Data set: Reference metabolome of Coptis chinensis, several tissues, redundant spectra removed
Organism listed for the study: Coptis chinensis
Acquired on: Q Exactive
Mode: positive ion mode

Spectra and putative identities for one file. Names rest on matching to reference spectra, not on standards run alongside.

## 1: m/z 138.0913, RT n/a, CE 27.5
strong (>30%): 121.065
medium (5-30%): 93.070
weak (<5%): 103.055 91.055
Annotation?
The ion is C8H12NO+. Class: Benzene and substituted derivatives.
Assigned peaks: 121.065 C8H9O+ (NH3 lost); 103.055 C8H7+ (H2O + NH3 lost); 93.070 C7H9+ (CH3NO lost)

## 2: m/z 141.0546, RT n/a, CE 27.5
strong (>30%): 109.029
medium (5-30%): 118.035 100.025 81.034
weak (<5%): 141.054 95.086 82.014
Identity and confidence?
C7H9O3+; most likely C7H8O3 as [M+H]+. No structure assigned.
Chance of each structure for C7H8O3 [M+H]+: 3-Methoxycatechol, COc1cccc(O)c1O, p=0.36; 3-hydroxy-6-methoxycyclohexa-2,4-dien-1-one, COC1C=CC(O)=CC1=O, p=0.22; 2-methoxycyclohex-4-ene-1,3-dione, COC1C(=O)C=CCC1=O, p=0.14; 4-hydroxy-5-methoxycyclohexa-2,4-dien-1-one, COC1=C(O)C=CC(=O)C1, p=0.09; 4-Methoxybenzene-1,2-diol, COc1ccc(O)c(O)c1, p=0.04; something else, p=0.15
Assigned peaks: 141.054 C7H9O3+ (precursor); 109.029 C6H5O2+ (CH4O lost); 81.034 C5H5O+ (C2H4O2 lost)

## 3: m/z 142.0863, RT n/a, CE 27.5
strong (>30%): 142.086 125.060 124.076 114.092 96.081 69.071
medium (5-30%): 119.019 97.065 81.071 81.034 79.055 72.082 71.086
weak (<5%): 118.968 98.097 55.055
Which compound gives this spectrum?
The ion is C7H12NO2+.
Assigned peaks: 142.086 C7H12NO2+ (precursor); 125.060 C7H9O2+ (NH3 lost); 124.076 C7H10NO+ (H2O lost); 114.092 C6H12NO+ (CO lost); 97.065 C6H9O+ (CH3NO lost); 96.081 C6H10N+ (CH2O2 lost); 81.071 C6H9+ (CH3NO2 lost); 81.034 C5H5O+ (C2H7NO lost); 79.055 C6H7+ (CH5NO2 lost); 72.082 C4H10N+ (C3H2O2 lost); 71.086 C5H11+ (C2HNO2 lost); 69.071 C5H9+ (C2H3NO2 lost)

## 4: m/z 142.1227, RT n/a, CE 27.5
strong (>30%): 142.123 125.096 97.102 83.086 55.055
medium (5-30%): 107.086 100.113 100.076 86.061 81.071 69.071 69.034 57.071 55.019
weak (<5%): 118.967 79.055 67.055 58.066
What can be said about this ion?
The ion is C8H16NO+.
Assigned peaks: 142.123 C8H16NO+ (precursor); 125.096 C8H13O+ (NH3 lost); 107.086 C8H11+ (H2O + NH3 lost); 100.113 C6H14N+ (C2H2O lost); 100.076 C5H10NO+ (C3H6 lost); 97.102 C7H13+ (CH3NO lost); 86.061 C4H8NO+ (C4H8 lost); 83.086 C6H11+ (C2H5NO lost); 81.071 C6H9+ (C2H7NO lost); 79.055 C6H7+ (C2H9NO lost); 69.071 C5H9+ (C3H7NO lost); 69.034 C4H5O+ (C4H11N lost); 58.066 C3H8N+ (C5H8O lost); 57.071 C4H9+ (C4H7NO lost); 55.055 C4H7+ (C4H9NO lost); 55.019 C3H3O+ (C5H13N lost)

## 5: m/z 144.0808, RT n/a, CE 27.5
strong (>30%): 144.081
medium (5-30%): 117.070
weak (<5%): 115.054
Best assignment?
The ion is C10H10N+.
Assigned peaks: 144.081 C10H10N+ (precursor); 117.070 C9H9+ (HCN lost); 115.054 C9H7+ (CH3N lost)

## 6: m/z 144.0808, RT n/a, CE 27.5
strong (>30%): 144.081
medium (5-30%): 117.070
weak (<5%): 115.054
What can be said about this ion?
The ion is C10H10N+.
Assigned peaks: 144.081 C10H10N+ (precursor); 117.070 C9H9+ (HCN lost); 115.054 C9H7+ (CH3N lost)

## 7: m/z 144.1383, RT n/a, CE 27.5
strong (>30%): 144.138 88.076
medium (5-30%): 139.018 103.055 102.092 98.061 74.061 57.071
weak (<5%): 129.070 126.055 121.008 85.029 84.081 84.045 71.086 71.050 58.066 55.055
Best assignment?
C8H18NO+; most likely C8H17NO as [M+H]+. No structure assigned. Class: Fatty Acyls.
Chance of each structure for C8H17NO [M+H]+: Octanamide, CCCCCCCC(N)=O, p=0.49; something else, p=0.51
Assigned peaks: 144.138 C8H18NO+ (precursor); 102.092 C5H12NO+ (C3H6 lost); 88.076 C4H10NO+ (C4H8 lost); 74.061 C3H8NO+ (C5H10 lost); 57.071 C4H9+ (C4H9NO lost)

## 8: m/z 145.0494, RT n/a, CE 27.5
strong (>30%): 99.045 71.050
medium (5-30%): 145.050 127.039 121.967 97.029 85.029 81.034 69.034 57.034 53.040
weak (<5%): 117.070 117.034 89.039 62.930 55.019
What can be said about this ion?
The ion is C6H9O4+.
Assigned peaks: 145.050 C6H9O4+ (precursor); 127.039 C6H7O3+ (H2O lost); 99.045 C5H7O2+ (CH2O2 lost); 97.029 C5H5O2+ (CH4O2 lost); 85.029 C4H5O2+ (C2H4O2 lost); 81.034 C5H5O+ (CH2O2 + H2O lost); 71.050 C4H7O+ (C2H2O3 lost); 69.034 C4H5O+ (C2H4O3 lost); 57.034 C3H5O+ (C3H4O3 lost); 55.019 C3H3O+ (C3H6O3 lost)

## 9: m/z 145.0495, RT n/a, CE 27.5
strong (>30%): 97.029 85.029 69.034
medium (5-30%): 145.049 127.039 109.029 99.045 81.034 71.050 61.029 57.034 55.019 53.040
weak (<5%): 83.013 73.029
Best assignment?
The ion is C6H9O4+.
Assigned peaks: 145.049 C6H9O4+ (precursor); 127.039 C6H7O3+ (H2O lost); 109.029 C6H5O2+ (2 H2O lost); 99.045 C5H7O2+ (CH2O2 lost); 97.029 C5H5O2+ (CH4O2 lost); 85.029 C4H5O2+ (C2H4O2 lost); 83.013 C4H3O2+ (C2H6O2 lost); 81.034 C5H5O+ (CH2O2 + H2O lost); 71.050 C4H7O+ (C2H2O3 lost); 69.034 C4H5O+ (C2H4O3 lost); 61.029 C2H5O2+ (C4H4O2 lost); 57.034 C3H5O+ (C3H4O3 lost); 55.019 C3H3O+ (C3H6O3 lost)

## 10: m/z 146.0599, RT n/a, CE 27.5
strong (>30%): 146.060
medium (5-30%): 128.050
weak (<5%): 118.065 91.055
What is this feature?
The ion is C9H8NO+.
Assigned peaks: 146.060 C9H8NO+ (precursor); 128.050 C9H6N+ (H2O lost); 118.065 C8H8N+ (CO lost); 91.055 C7H7+ (C2HNO lost)

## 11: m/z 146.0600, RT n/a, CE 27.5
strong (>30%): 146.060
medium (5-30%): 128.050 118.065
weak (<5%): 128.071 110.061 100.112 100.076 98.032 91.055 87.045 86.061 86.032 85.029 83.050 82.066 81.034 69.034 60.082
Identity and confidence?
The ion is C9H8NO+.
Assigned peaks: 146.060 C9H8NO+ (precursor); 128.050 C9H6N+ (H2O lost); 118.065 C8H8N+ (CO lost); 91.055 C7H7+ (C2HNO lost); 81.034 C5H5O+ (C4H3N lost); 69.034 C4H5O+ (C5H3N lost)

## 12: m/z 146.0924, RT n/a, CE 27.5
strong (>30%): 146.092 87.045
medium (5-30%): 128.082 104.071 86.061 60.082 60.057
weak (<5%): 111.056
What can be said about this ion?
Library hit: 4-guanidinobutanoic acid; C5H11N3O2; [M+H]+; N=C(N)NCCCC(=O)O. Compound class: Carboxylic acids and derivatives.
Assigned peaks: 146.092 C5H12N3O2+ (precursor); 128.082 C5H10N3O+ (H2O lost); 111.056 C5H7N2O+ (H2O + NH3 lost); 104.071 C4H10NO2+ (CH2N2 lost); 87.045 C4H7O2+ (*CCCC(=O)O); 86.061 C4H8NO+ (CH4N2O lost); 60.082 C3H10N+ (C2H2N2O2 lost)

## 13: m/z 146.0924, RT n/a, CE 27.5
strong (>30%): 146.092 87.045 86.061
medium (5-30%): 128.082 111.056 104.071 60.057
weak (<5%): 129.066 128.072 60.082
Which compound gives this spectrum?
4-guanidinobutanoic acid, C5H11N3O2, [M+H]+, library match (level 2). SMILES N=C(N)NCCCC(=O)O.
Assigned peaks: 146.092 C5H12N3O2+ (precursor); 129.066 C5H9N2O2+ (NH3 lost); 128.082 C5H10N3O+ (H2O lost); 111.056 C5H7N2O+ (H2O + NH3 lost); 104.071 C4H10NO2+ (CH2N2 lost); 87.045 C4H7O2+ (*CCCC(=O)O); 86.061 C4H8NO+ (CH4N2O lost)

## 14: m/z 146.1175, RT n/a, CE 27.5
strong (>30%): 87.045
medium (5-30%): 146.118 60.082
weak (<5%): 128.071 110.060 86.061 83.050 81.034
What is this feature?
The ion is C7H16NO2+. Class: Carboxylic acids and derivatives.
Assigned peaks: 146.118 C7H16NO2+ (precursor); 87.045 C4H7O2+ (C3H9N lost); 60.082 C3H10N+ (C4H6O2 lost)

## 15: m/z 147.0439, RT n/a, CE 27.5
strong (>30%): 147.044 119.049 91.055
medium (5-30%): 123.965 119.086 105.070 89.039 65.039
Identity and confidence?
The ion is C9H7O2+.
Assigned peaks: 147.044 C9H7O2+ (precursor); 119.049 C8H7O+ (CO lost); 91.055 C7H7+ (C2O2 lost); 89.039 C7H5+ (C2H2O2 lost); 65.039 C5H5+ (C4H2O2 lost)

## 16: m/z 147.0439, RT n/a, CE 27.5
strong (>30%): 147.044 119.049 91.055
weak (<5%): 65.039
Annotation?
The ion is C9H7O2+.
Assigned peaks: 147.044 C9H7O2+ (precursor); 119.049 C8H7O+ (CO lost); 91.055 C7H7+ (C2O2 lost)

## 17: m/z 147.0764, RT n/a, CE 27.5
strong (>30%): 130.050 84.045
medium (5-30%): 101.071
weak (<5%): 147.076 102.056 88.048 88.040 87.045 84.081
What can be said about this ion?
Neutral formula C5H10N2O3 ([M+H]+); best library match Glutamine, SMILES N=C(O)CCC(N)C(=O)O. (Carboxylic acids and derivatives).
Assigned peaks: 147.076 C5H11N2O3+ (precursor); 130.050 C5H8NO3+ (NH3 lost); 102.056 C4H8NO2+ (CH3NO lost); 101.071 C4H9N2O+ (CH2O2 lost); 84.045 C4H6NO+ (CH5NO2 lost)

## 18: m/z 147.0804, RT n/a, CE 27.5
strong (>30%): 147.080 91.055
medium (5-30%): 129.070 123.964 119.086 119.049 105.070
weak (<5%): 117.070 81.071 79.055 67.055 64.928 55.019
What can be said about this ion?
The ion is C10H11O+. Class: Benzene and substituted derivatives.
Chance of each structure: 2-Methyl-3-phenyl-2-propenal, CC(C=O)=Cc1ccccc1 as [M+H]+, p=0.30; 5-(cyclopenten-1-yl)-4-hydroxycyclopent-2-en-1-one, O=C1C=CC(O)C1C1=CCCC1 as [M+H-H2O]+, p=0.08; 2-phenylbut-3-enal, C=CC(C=O)c1ccccc1 as [M+H]+, p=0.05; something else, p=0.57
Assigned peaks: 147.080 C10H11O+ (precursor); 129.070 C10H9+ (H2O lost); 119.086 C9H11+ (CO lost); 119.049 C8H7O+ (C2H4 lost); 117.070 C9H9+ (CH2O lost); 105.070 C8H9+ (C2H2O lost); 91.055 C7H7+ (C3H4O lost); 81.071 C6H9+ (C4H2O lost); 79.055 C6H7+ (C4H4O lost)

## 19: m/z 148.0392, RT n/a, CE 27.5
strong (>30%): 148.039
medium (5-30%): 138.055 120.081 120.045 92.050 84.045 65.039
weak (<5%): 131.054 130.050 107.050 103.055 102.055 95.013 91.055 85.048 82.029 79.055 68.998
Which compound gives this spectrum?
C8H6NO2+; most likely C8H5NO2 as [M+H]+. No structure assigned.
Assigned peaks: 148.039 C8H6NO2+ (precursor); 120.045 C7H6NO+ (CO lost); 95.013 C5H3O2+ (C3H3N lost); 92.050 C6H6N+ (C2O2 lost); 82.029 C4H4NO+ (C4H2O lost); 68.998 C3HO2+ (C5H5N lost); 65.039 C5H5+ (C3HNO2 lost)

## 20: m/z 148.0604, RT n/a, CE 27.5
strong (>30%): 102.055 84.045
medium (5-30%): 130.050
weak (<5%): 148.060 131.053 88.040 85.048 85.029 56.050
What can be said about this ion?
[M+H]+ of glutamic acid (C5H9NO4); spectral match. NC(CCC(=O)O)C(=O)O. Compound class: Organic acids and derivatives > Carboxylic acids and derivatives.
Assigned peaks: 148.060 C5H10NO4+ (precursor); 130.050 C5H8NO3+ (H2O lost); 102.055 C4H8NO2+ (CH2O2 lost); 85.029 C4H5O2+ (CH5NO2 lost); 84.045 C4H6NO+ (CH2O2 + H2O lost); 56.050 C3H6N+ (C2H4O4 lost)

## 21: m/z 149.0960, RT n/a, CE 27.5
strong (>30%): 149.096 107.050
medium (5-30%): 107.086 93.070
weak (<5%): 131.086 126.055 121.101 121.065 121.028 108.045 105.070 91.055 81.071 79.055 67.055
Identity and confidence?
The ion is C10H13O+.
Assigned peaks: 149.096 C10H13O+ (precursor); 131.086 C10H11+ (H2O lost); 121.101 C9H13+ (CO lost); 107.086 C8H11+ (C2H2O lost); 107.050 C7H7O+ (C3H6 lost); 93.070 C7H9+ (C3H4O lost); 81.071 C6H9+ (C4H4O lost); 79.055 C6H7+ (C4H6O lost)

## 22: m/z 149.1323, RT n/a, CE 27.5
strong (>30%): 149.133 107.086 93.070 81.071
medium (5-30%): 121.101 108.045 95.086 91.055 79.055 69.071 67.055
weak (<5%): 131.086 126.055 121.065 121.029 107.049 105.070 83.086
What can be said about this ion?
The ion is C11H17+.
Assigned peaks: 149.133 C11H17+ (precursor); 121.101 C9H13+ (C2H4 lost); 107.086 C8H11+ (C3H6 lost); 105.070 C8H9+ (C3H8 lost); 95.086 C7H11+ (C4H6 lost); 93.070 C7H9+ (C4H8 lost); 91.055 C7H7+ (C4H10 lost); 83.086 C6H11+ (C5H6 lost); 81.071 C6H9+ (C5H8 lost); 79.055 C6H7+ (C5H10 lost); 69.071 C5H9+ (C6H8 lost); 67.055 C5H7+ (C6H10 lost)

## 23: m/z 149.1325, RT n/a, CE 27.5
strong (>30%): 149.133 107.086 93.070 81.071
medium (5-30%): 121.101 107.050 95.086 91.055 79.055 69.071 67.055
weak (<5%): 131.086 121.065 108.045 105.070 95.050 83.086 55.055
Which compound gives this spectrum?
The ion is C11H17+.
Assigned peaks: 149.133 C11H17+ (precursor); 121.101 C9H13+ (C2H4 lost); 107.086 C8H11+ (C3H6 lost); 105.070 C8H9+ (C3H8 lost); 95.086 C7H11+ (C4H6 lost); 93.070 C7H9+ (C4H8 lost); 91.055 C7H7+ (C4H10 lost); 83.086 C6H11+ (C5H6 lost); 81.071 C6H9+ (C5H8 lost); 79.055 C6H7+ (C5H10 lost); 69.071 C5H9+ (C6H8 lost); 67.055 C5H7+ (C6H10 lost); 55.055 C4H7+ (C7H10 lost)

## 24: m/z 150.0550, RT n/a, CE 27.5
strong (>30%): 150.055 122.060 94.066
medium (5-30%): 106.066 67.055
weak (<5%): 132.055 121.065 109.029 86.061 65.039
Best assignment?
The ion is C8H8NO2+. Class: Pyridines and derivatives.
Chance of each structure for C8H9NO3 [M+H-H2O]+: Pyridoxal, Cc1ncc(CO)c(C=O)c1O, p=0.30; something else, p=0.70
Assigned peaks: 150.055 C8H8NO2+ (precursor); 122.060 C7H8NO+ (CO lost); 106.066 C7H8N+ (CO2 lost); 94.066 C6H8N+ (C2O2 lost); 67.055 C5H7+ (C3HNO2 lost); 65.039 C5H5+ (C3H3NO2 lost)

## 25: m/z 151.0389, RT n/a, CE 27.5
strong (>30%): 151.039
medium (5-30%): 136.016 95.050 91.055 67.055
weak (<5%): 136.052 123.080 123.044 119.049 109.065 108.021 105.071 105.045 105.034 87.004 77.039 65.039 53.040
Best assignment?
The ion is C8H7O3+.
Chance of each structure for C8H8O4 [M+H-H2O]+: 3-Methoxysalicylic acid, COc1cccc(C(=O)O)c1O, p=0.12; 2-Hydroxy-6-methoxybenzoic acid, COc1cccc(O)c1C(=O)O, p=0.04; something else, p=0.84
Assigned peaks: 151.039 C8H7O3+ (precursor); 136.016 C7H4O3+•; 123.044 C7H7O2+ (CO lost); 108.021 C6H4O2+•; 105.034 C7H5O+ (CH2O2 lost); 95.050 C6H7O+ (C2O2 lost); 77.039 C6H5+ (C2H2O3 lost); 67.055 C5H7+ (C3O3 lost); 65.039 C5H5+ (C3H2O3 lost); 53.040 C4H5+ (C4H2O3 lost)

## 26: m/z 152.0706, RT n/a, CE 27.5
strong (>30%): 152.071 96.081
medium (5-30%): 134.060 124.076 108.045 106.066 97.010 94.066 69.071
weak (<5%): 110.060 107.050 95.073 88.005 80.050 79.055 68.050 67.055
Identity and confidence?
C8H10NO2+; most likely C8H9NO2 as [M+H]+. No structure assigned.
Assigned peaks: 152.071 C8H10NO2+ (precursor); 134.060 C8H8NO+ (H2O lost); 124.076 C7H10NO+ (CO lost); 108.045 C6H6NO+ (C2H4O lost); 106.066 C7H8N+ (CH2O2 lost); 96.081 C6H10N+ (C2O2 lost); 94.066 C6H8N+ (C2H2O2 lost); 80.050 C5H6N+ (C3H4O2 lost); 79.055 C6H7+ (C2H3NO2 lost); 69.071 C5H9+ (C3HNO2 lost)

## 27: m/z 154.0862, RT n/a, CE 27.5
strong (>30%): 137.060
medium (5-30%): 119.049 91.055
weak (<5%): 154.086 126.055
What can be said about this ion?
The ion is C8H12NO2+.
Assigned peaks: 154.086 C8H12NO2+ (precursor); 137.060 C8H9O2+ (NH3 lost); 119.049 C8H7O+ (H2O + NH3 lost); 91.055 C7H7+ (CH5NO2 lost)

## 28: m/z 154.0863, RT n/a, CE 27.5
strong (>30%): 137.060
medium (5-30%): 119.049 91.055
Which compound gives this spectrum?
The ion is C8H12NO2+.
Assigned peaks: 137.060 C8H9O2+ (NH3 lost); 119.049 C8H7O+ (H2O + NH3 lost); 91.055 C7H7+ (CH5NO2 lost)

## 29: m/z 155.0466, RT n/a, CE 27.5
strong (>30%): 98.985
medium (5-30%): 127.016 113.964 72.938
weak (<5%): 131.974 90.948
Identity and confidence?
[M+H]+ of C4H11O4P: Diethyl hydrogen phosphate, CCOP(=O)(O)OCC. Class: Organic phosphoric acids and derivatives.
Chance of each structure for C4H11O4P [M+H]+: Diethyl hydrogen phosphate, CCOP(=O)(O)OCC, p=0.90; something else, p=0.10
Assigned peaks: 127.016 C2H8O4P+ (C2H4 lost); 98.985 H4O4P+ (C4H8 lost)
